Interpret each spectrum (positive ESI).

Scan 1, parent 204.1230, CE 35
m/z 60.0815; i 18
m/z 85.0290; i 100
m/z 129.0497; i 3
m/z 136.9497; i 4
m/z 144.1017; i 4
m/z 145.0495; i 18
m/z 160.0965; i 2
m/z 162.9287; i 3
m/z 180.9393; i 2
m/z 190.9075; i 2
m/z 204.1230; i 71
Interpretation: Composition C9H18NO4+; not identified further. Confidence 1.00. Retention 488 s.
Peak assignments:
60.0815 C3H10N+
85.0290 C4H5O2+
145.0495 C6H9O4+ (loss of C3H9N)
204.1230 C9H18NO4+ precursor

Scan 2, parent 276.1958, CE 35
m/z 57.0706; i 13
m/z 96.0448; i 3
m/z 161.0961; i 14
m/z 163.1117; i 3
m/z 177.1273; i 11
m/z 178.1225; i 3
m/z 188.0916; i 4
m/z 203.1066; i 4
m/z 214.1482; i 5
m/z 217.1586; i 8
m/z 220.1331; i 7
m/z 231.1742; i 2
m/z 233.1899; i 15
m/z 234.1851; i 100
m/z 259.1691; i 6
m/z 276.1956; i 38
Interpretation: Composition C17H26NO2+; not identified further. Confidence 0.93. Retention 489 s.
Possible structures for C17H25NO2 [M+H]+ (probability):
CC(C)(C)c1cc(C2CC(=O)N2)cc(C(C)(C)C)c1O (in silico): 0.10
3-(3,5-ditert-butyl-2-hydroxyphenyl)prop-2-enamide, CC(C)(C)c1cc(C=CC(N)=O)c(O)c(C(C)(C)C)c1: 0.03
other: 0.87
Peak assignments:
57.0706 C4H9+
161.0961 C11H13O+
177.1273 C12H17O+ (loss of C5H9NO)
203.1066 C13H15O2+ (loss of C4H11N)
217.1586 C15H21O+ (loss of C2H5NO)
220.1331 C13H18NO2+ (loss of C4H8)
233.1899 C16H25O+ (loss of HNCO)
234.1851 C15H24NO+ (loss of C2H2O)
259.1691 C17H23O2+ (loss of NH3)
276.1956 C17H26NO2+ precursor

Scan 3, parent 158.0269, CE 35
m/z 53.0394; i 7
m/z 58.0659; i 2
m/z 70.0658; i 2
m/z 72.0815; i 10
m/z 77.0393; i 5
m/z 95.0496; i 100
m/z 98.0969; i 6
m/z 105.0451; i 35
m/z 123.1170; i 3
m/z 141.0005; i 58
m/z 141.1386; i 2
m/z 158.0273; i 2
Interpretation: [M+H]+ of Benzenesulfonamide (C6H7NO2S); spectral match. N=S(=O)(O)c1ccccc1. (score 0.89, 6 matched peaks). Retention 489 s.
Peak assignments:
53.0394 C4H5+
77.0393 C6H5+ phenyl
95.0496 C6H7O+ (loss of HNOS)
141.0005 C6H5O2S+ (loss of NH3)
158.0273 C6H8NO2S+ precursor

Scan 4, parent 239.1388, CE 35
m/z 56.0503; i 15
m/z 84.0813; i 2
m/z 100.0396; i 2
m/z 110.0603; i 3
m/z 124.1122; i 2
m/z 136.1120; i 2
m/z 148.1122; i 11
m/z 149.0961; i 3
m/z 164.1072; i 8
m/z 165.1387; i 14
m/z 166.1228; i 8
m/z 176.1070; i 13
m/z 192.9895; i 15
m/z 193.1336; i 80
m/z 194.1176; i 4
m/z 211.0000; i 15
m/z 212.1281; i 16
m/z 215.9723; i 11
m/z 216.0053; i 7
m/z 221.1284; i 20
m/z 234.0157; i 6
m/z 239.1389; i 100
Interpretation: Tentative composition C12H19N2O3+. Confidence 0.71. Retention 492 s.
Peak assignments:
56.0503 C3H6N+
110.0603 C6H8NO+
148.1122 C10H14N+ (loss of C2H5NO3)
149.0961 C10H13O+ (loss of C2H6N2O2)
164.1072 C10H14NO+ (loss of C2H5NO2)
165.1387 C10H17N2+ (loss of C2H2O3)
166.1228 C10H16NO+ (loss of C2H3NO2)
176.1070 C11H14NO+ (loss of CH5NO2)
193.1336 C11H17N2O+ (loss of CH2O2)
194.1176 C11H16NO2+ (loss of CH3NO)
212.1281 C11H18NO3+ (loss of HCN)
221.1284 C12H17N2O2+ (loss of H2O)
239.1389 C12H19N2O3+ precursor

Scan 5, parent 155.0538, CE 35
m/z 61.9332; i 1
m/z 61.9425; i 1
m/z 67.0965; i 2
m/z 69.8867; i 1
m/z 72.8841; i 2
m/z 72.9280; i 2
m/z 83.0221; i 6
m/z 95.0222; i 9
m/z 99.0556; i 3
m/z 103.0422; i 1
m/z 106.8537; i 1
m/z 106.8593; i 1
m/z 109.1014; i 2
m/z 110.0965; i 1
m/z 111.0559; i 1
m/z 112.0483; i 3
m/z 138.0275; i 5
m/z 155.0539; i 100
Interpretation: Composition C3H8N4NaO2+; not identified further. Confidence 0.93. Retention 493 s.
Possible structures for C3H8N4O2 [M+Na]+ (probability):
methylenediurea, NC(=O)NCNC(N)=O: 0.13
other: 0.87
Peak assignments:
95.0222 C2H4N2NaO+ (loss of CH4N2O)
138.0275 C3H5N3NaO2+ (loss of NH3)
155.0539 C3H8N4NaO2+ precursor

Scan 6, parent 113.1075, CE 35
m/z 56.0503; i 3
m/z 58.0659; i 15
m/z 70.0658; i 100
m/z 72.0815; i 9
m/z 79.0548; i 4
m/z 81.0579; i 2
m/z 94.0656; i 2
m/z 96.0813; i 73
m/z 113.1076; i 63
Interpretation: Likely formula C6H12N2 ([M+H]+, ion C6H13N2+). Confidence 0.96. Retention 493 s.
Peak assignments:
58.0659 C3H8N+ (loss of C3H5N)
70.0658 C4H8N+ (loss of C2H5N)
72.0815 C4H10N+ (loss of C2H3N)
96.0813 C6H10N+ (loss of NH3)
113.1076 C6H13N2+ precursor

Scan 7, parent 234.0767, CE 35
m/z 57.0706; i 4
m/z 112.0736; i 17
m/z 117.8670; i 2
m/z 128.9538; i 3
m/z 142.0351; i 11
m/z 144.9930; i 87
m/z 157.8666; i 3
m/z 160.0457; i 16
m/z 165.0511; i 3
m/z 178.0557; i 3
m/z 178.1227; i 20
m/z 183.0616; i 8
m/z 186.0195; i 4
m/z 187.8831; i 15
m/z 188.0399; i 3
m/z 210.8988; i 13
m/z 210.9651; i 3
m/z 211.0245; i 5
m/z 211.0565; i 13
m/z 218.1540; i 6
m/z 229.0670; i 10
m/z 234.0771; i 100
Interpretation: Composition C7H17NNaO4S+; not identified further. This ion alone may not settle the call. Confidence 0.98. Retention 493 s.
Peak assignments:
57.0706 C4H9+
112.0736 C4H11NNaO+
144.9930 C3H6NaO3S+ (loss of C4H11NO)
234.0771 C7H17NNaO4S+ precursor

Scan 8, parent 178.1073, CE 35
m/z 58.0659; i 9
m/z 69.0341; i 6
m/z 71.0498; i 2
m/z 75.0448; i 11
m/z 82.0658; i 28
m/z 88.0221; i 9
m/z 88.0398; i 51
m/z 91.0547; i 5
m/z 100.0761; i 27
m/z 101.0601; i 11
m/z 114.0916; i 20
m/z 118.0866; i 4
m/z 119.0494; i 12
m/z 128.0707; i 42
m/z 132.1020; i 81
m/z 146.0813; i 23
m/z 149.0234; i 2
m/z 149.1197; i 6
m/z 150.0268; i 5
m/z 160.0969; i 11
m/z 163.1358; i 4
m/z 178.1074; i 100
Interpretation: Likely formula C7H15NO4 ([M+H]+, ion C7H16NO4+). Confidence 0.99. Retention 494 s.
Peak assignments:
58.0659 C3H8N+
69.0341 C4H5O+
75.0448 C3H7O2+
82.0658 C5H8N+ (loss of C2H8O4)
88.0398 C3H6NO2+ (loss of C4H10O2)
100.0761 C5H10NO+ (loss of C2H6O3)
101.0601 C5H9O2+ (loss of C2H7NO2)
114.0916 C6H12NO+ (loss of CH2O2 + H2O)
118.0866 C5H12NO2+ (loss of C2H4O2)
128.0707 C6H10NO2+ (loss of CH6O2)
132.1020 C6H14NO2+ (loss of CH2O2)
146.0813 C6H12NO3+ (loss of CH4O)
160.0969 C7H14NO3+ (loss of H2O)
178.1074 C7H16NO4+ precursor

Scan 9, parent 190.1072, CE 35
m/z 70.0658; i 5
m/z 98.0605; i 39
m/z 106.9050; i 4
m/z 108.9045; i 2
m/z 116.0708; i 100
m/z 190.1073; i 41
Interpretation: Composition C8H16NO4+; not identified further. Confidence 1.00. Retention 495 s.
Peak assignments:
70.0658 C4H8N+
98.0605 C5H8NO+ (loss of C3H8O3)
116.0708 C5H10NO2+ (loss of C3H6O2)
190.1073 C8H16NO4+ precursor

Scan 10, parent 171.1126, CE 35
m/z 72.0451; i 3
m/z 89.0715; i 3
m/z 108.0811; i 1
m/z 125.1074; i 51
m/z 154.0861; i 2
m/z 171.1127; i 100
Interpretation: Likely formula C8H14N2O2 ([M+H]+, ion C8H15N2O2+). Confidence 0.85. Retention 498 s.
Peak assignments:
72.0451 C3H6NO+ (loss of C5H9NO)
89.0715 C3H9N2O+ (loss of C5H6O)
125.1074 C7H13N2+ (loss of CH2O2)
154.0861 C8H12NO2+ (loss of NH3)
171.1127 C8H15N2O2+ precursor

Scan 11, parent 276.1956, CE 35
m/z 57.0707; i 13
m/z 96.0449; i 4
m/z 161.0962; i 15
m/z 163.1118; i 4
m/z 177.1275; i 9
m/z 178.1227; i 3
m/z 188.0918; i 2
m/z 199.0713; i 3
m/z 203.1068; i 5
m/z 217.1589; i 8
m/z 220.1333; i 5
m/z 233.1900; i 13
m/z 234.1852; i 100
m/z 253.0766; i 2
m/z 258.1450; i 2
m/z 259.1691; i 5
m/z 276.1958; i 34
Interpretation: Composition C17H26NO2+; not identified further. Confidence 0.93. Retention 499 s.
Peak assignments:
57.0707 C4H9+
96.0449 C5H6NO+
161.0962 C11H13O+
163.1118 C11H15O+
177.1275 C12H17O+ (loss of C5H9NO)
203.1068 C13H15O2+ (loss of C4H11N)
217.1589 C15H21O+ (loss of C2H5NO)
220.1333 C13H18NO2+ (loss of C4H8)
233.1900 C16H25O+ (loss of HNCO)
234.1852 C15H24NO+ (loss of C2H2O)
259.1691 C17H23O2+ (loss of NH3)
276.1958 C17H26NO2+ precursor

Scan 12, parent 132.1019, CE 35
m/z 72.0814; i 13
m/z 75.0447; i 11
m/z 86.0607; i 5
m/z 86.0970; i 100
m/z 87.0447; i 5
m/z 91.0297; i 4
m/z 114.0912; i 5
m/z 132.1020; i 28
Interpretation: Composition C6H14NO2+; not identified further. Confidence 1.00. Retention 503 s.
Peak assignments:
72.0814 C4H10N+ (loss of C2H4O2)
75.0447 C3H7O2+ (loss of C3H7N)
86.0607 C4H8NO+ (loss of C2H6O)
86.0970 C5H12N+ (loss of CH2O2)
87.0447 C4H7O2+ (loss of C2H7N)
114.0912 C6H12NO+ (loss of H2O)
132.1020 C6H14NO2+ precursor

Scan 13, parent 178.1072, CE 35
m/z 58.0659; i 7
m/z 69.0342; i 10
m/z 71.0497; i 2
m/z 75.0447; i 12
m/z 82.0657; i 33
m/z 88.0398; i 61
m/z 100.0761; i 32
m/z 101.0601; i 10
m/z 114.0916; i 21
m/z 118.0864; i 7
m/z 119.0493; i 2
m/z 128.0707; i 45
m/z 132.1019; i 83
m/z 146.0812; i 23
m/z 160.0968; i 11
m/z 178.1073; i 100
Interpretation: Likely formula C7H15NO4 ([M+H]+, ion C7H16NO4+). Confidence 0.99. Retention 505 s.
Peak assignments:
58.0659 C3H8N+
69.0342 C4H5O+
75.0447 C3H7O2+
82.0657 C5H8N+ (loss of C2H8O4)
88.0398 C3H6NO2+ (loss of C4H10O2)
100.0761 C5H10NO+ (loss of C2H6O3)
101.0601 C5H9O2+ (loss of C2H7NO2)
114.0916 C6H12NO+ (loss of CH2O2 + H2O)
118.0864 C5H12NO2+ (loss of C2H4O2)
128.0707 C6H10NO2+ (loss of CH6O2)
132.1019 C6H14NO2+ (loss of CH2O2)
146.0812 C6H12NO3+ (loss of CH4O)
160.0968 C7H14NO3+ (loss of H2O)
178.1073 C7H16NO4+ precursor

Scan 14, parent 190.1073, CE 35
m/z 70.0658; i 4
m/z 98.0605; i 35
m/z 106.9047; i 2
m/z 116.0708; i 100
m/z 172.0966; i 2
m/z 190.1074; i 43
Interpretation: Composition C8H16NO4+; not identified further. Confidence 1.00. Retention 507 s.
Peak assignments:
70.0658 C4H8N+
98.0605 C5H8NO+ (loss of C3H8O3)
116.0708 C5H10NO2+ (loss of C3H6O2)
190.1074 C8H16NO4+ precursor

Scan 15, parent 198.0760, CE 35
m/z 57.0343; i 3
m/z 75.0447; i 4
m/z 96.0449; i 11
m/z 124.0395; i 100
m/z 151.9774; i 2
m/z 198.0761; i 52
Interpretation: Composition C9H12NO4+; not identified further. Confidence 0.99. Retention 507 s.
Peak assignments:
75.0447 C3H7O2+
96.0449 C5H6NO+
124.0395 C6H6NO2+ (loss of C3H6O2)
198.0761 C9H12NO4+ precursor

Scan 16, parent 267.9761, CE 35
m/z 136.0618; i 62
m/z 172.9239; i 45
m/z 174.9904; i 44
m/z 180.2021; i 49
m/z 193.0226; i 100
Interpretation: No confident match or formula. Retention 508 s.

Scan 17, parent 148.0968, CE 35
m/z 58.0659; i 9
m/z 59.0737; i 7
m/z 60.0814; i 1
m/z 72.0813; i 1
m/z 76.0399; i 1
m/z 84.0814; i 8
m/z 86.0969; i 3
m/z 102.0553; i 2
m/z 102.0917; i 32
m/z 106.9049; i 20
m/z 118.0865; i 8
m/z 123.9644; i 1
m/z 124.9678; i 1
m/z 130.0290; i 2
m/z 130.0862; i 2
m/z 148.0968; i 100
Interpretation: Composition C6H14NO3+; not identified further. Confidence 1.00. Retention 510 s.
Peak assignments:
58.0659 C3H8N+ (loss of C3H6O3)
60.0814 C3H10N+ (loss of C3H4O3)
84.0814 C5H10N+ (loss of CH2O2 + H2O)
86.0969 C5H12N+ (loss of CH2O3)
102.0553 C4H8NO2+ (loss of C2H6O)
102.0917 C5H12NO+ (loss of CH2O2)
118.0865 C5H12NO2+ (loss of CH2O)
130.0862 C6H12NO2+ (loss of H2O)
148.0968 C6H14NO3+ precursor

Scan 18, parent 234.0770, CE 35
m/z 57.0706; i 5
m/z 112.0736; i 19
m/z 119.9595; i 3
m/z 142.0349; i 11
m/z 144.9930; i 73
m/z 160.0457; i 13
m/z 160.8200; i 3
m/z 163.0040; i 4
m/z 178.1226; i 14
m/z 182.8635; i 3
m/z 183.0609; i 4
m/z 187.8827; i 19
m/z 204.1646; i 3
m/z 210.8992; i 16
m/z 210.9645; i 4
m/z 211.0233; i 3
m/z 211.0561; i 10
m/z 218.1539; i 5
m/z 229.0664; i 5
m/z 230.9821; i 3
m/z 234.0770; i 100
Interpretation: Composition C7H17NNaO4S+; not identified further. This ion alone may not settle the call. Confidence 0.98. Retention 510 s.
Peak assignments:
57.0706 C4H9+
112.0736 C4H11NNaO+
144.9930 C3H6NaO3S+ (loss of C4H11NO)
163.0040 C3H8NaO4S+ (loss of C4H9N)
234.0770 C7H17NNaO4S+ precursor

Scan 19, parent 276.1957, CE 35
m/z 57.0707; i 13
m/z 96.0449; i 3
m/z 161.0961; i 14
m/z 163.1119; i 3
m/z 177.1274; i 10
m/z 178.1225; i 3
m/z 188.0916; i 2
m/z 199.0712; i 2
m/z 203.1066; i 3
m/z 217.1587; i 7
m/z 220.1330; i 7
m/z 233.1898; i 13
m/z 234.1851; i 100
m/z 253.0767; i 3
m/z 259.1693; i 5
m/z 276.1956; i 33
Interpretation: Composition C17H26NO2+; not identified further. Confidence 0.93. Retention 511 s.
Possible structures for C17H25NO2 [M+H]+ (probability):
CC(C)(C)c1cc(C2CC(=O)N2)cc(C(C)(C)C)c1O (in silico): 0.10
3-(3,5-ditert-butyl-2-hydroxyphenyl)prop-2-enamide, CC(C)(C)c1cc(C=CC(N)=O)c(O)c(C(C)(C)C)c1: 0.03
other: 0.87
Peak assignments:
57.0707 C4H9+
161.0961 C11H13O+
177.1274 C12H17O+ (loss of C5H9NO)
217.1587 C15H21O+ (loss of C2H5NO)
220.1330 C13H18NO2+ (loss of C4H8)
233.1898 C16H25O+ (loss of HNCO)
234.1851 C15H24NO+ (loss of C2H2O)
259.1693 C17H23O2+ (loss of NH3)
276.1956 C17H26NO2+ precursor

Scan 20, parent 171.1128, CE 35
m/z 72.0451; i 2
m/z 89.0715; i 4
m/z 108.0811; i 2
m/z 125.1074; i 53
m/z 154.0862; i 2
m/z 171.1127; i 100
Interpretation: Likely formula C8H14N2O2 ([M+H]+, ion C8H15N2O2+). Class: Carboxylic acids and derivatives. Confidence 0.85. Retention 515 s.
Peak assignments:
72.0451 C3H6NO+ (loss of C5H9NO)
89.0715 C3H9N2O+ (loss of C5H6O)
125.1074 C7H13N2+ (loss of CH2O2)
154.0862 C8H12NO2+ (loss of NH3)
171.1127 C8H15N2O2+ precursor

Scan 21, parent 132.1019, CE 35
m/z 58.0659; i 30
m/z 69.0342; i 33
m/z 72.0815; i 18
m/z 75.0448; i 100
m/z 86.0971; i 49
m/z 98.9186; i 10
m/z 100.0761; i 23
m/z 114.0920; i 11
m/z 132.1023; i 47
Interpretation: Likely formula C6H13NO2 ([M+H]+, ion C6H14NO2+). Confidence 0.95. Retention 517 s.
Peak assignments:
58.0659 C3H8N+ (loss of C3H6O2)
69.0342 C4H5O+ (loss of C2H9NO)
72.0815 C4H10N+ (loss of C2H4O2)
75.0448 C3H7O2+ (loss of C3H7N)
86.0971 C5H12N+ (loss of CH2O2)
100.0761 C5H10NO+ (loss of CH4O)
114.0920 C6H12NO+ (loss of H2O)
132.1023 C6H14NO2+ precursor

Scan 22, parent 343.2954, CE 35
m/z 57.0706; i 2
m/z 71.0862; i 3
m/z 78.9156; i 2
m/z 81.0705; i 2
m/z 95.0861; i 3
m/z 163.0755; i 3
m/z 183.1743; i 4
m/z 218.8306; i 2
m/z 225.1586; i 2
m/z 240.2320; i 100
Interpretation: Composition C19H39N2O3+; not identified further. Confidence 1.00. Retention 517 s.
Peak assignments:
240.2320 C15H30NO+

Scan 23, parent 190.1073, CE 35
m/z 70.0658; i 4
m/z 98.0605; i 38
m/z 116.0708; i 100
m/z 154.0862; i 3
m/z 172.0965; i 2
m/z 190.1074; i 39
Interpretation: Composition C8H16NO4+; not identified further. Confidence 1.00. Retention 518 s.
Peak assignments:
98.0605 C5H8NO+ (loss of C3H8O3)
116.0708 C5H10NO2+ (loss of C3H6O2)
190.1074 C8H16NO4+ precursor

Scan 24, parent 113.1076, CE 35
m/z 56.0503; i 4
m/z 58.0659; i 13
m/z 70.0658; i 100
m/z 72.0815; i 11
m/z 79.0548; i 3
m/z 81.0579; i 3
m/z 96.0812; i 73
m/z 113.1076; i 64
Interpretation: Likely formula C6H12N2 ([M+H]+, ion C6H13N2+). Confidence 0.96. Retention 518 s.
Peak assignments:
56.0503 C3H6N+ (loss of C3H7N)
58.0659 C3H8N+ (loss of C3H5N)
70.0658 C4H8N+ (loss of C2H5N)
72.0815 C4H10N+ (loss of C2H3N)
96.0812 C6H10N+ (loss of NH3)
113.1076 C6H13N2+ precursor

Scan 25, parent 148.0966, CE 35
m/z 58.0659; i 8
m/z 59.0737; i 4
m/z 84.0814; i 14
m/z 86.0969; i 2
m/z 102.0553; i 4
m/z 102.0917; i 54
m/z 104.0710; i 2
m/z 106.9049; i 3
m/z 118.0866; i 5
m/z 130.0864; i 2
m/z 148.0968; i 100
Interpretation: Composition C6H14NO3+; not identified further. Confidence 1.00. Retention 522 s.
Peak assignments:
58.0659 C3H8N+ (loss of C3H6O3)
84.0814 C5H10N+ (loss of CH2O2 + H2O)
102.0553 C4H8NO2+ (loss of C2H6O)
102.0917 C5H12NO+ (loss of CH2O2)
118.0866 C5H12NO2+ (loss of CH2O)
148.0968 C6H14NO3+ precursor

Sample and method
Instrument: Q Exactive
Latitude and longitude as deposited: 48.15 N, 123.01 W
Dose: 90 nM
Method: HILIC positive mode DDA
Time: 6 hours
Treatment: 13C7,15N-labelled homarine
Setting: Puget Sound seawater, 8 m depth, summer
Material: marine particulate matter on filter
Title: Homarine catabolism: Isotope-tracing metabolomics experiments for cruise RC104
